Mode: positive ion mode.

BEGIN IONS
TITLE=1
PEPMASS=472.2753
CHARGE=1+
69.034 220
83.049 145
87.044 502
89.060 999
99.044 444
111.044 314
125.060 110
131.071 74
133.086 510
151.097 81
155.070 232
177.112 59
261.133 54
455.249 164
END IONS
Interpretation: C20H42NO11+; most likely C20H38O11 as [M+NH4]+. No structure assigned. Confidence 0.97. Observed at 2.5 min.
Possible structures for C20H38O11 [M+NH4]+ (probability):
0.12 OCCOCCOCCOCCOC1COC2C(OCCOCCOCCO)COC12 (in silico)
0.03 OCCOCCOCCOCCOC=COC=COCCOCCOCCOCCO (in silico)
0.85 not listed
Peak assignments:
69.034 = C4H5O+
83.049 = C5H7O+
87.044 = C4H7O2+
89.060 = C4H9O2+
99.044 = C5H7O2+
111.044 = C6H7O2+
125.060 = C7H9O2+
131.071 = C6H11O3+
133.086 = C6H13O3+
151.097 = C6H15O4+
155.070 = C8H11O3+
177.112 = C8H17O4+
455.249 = C20H39O11+ (NH3 lost)

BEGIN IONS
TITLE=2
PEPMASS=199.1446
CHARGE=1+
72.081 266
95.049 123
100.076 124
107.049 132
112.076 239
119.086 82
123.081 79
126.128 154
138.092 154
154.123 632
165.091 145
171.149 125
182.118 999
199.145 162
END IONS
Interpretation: Tentative composition C10H19N2O2+. Confidence 0.82. Observed at 2.5 min.
Peak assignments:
72.081 = C4H10N+
95.049 = C6H7O+
100.076 = C5H10NO+ (C5H9NO lost)
107.049 = C7H7O+ (C3H12N2O lost)
112.076 = C6H10NO+ (C4H9NO lost)
119.086 = C9H11+ (CH8N2O2 lost)
123.081 = C8H11O+ (C2H8N2O lost)
126.128 = C8H16N+ (C2H3NO2 lost)
138.092 = C8H12NO+ (C2H7NO lost)
154.123 = C9H16NO+ (CH3NO lost)
171.149 = C9H19N2O+ (CO lost)
182.118 = C10H16NO2+ (NH3 lost)
199.145 = C10H19N2O2+ precursor

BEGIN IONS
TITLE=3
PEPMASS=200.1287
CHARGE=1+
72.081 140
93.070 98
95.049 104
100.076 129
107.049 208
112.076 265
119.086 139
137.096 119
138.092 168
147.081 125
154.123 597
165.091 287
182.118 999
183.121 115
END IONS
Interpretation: Composition C10H18NO3+; not identified further. Confidence 0.98. Observed at 2.5 min.
Peak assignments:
93.070 = C7H9+
95.049 = C6H7O+
107.049 = C7H7O+ (C3H11NO2 lost)
119.086 = C9H11+ (CH7NO3 lost)
137.096 = C9H13O+ (CH5NO2 lost)
147.081 = C10H11O+ (2 H2O + NH3 lost)
154.123 = C9H16NO+ (CH2O2 lost)
165.091 = C10H13O2+ (H2O + NH3 lost)
182.118 = C10H16NO2+ (H2O lost)

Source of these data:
Source: Homo sapiens
Mass spectrometer: Q Exactive
Study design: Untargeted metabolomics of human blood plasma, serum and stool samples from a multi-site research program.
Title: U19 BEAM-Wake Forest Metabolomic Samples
